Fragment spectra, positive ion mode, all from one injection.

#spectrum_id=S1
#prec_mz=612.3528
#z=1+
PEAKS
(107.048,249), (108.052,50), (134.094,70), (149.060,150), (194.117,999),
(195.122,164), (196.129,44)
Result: Composition C35H50NO8+; not identified further. Estimated probability 1.00. Eluted at 5.0 min.
Annotated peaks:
  107.048 C7H7O+
  149.060 C9H9O2+
  194.117 C11H16NO2+

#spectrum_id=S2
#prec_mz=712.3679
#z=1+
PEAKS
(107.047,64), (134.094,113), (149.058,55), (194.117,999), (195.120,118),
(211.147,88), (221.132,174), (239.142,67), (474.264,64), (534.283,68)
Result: Likely formula C39H53NO11 ([M+H]+, ion C39H54NO11+). Likely class: Prenol lipids. Estimated probability 0.91. Eluted at 5.6 min.
Annotated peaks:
  149.058 C9H9O2+
  194.117 C11H16NO2+
  211.147 C16H19+
  221.132 C17H17+
  239.142 C17H19O+
  534.283 C32H40NO6+

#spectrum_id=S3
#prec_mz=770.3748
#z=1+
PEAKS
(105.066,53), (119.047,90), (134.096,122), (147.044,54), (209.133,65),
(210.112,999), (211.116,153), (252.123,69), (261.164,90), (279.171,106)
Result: Composition C41H56NO13+; not identified further. Estimated probability 0.96. Eluted at 5.9 min.
Annotated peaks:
  134.096 C9H12N+
  147.044 C9H7O2+
  209.133 C16H17+
  210.112 C11H16NO3+
  252.123 C13H18NO4+
  261.164 C20H21+
  279.171 C20H23O+

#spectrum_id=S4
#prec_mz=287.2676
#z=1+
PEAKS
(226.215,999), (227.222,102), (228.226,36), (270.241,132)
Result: Likely formula C16H34N2O2 ([M+H]+, ion C16H35N2O2+). Estimated probability 0.99. Eluted at 6.0 min.
Annotated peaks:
  226.215 C14H28NO+ (loss of C2H7NO)
  270.241 C16H32NO2+ (loss of NH3)
Possible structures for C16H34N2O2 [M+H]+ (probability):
  N-[2-(2-hydroxyethylamino)ethyl]dodecanamide, CCCCCCCCCCCC(=O)NCCNCCO (47%)
  N-(2-aminoethyl)-N-(2-hydroxyethyl)dodecanamide, CCCCCCCCCCCC(=O)N(CCN)CCO (5%)
  not listed (48%)

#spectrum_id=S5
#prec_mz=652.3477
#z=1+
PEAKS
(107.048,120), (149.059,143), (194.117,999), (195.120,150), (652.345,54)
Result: Composition C37H50NO9+; not identified further. Estimated probability 1.00. Eluted at 6.1 min.
Annotated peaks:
  107.048 C7H7O+
  149.059 C9H9O2+
  194.117 C11H16NO2+
  652.345 C37H50NO9+ precursor

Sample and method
Species named by the depositors: Homo sapiens
Instrument: maXis
Run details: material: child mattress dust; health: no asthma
Study: Mattress Dust
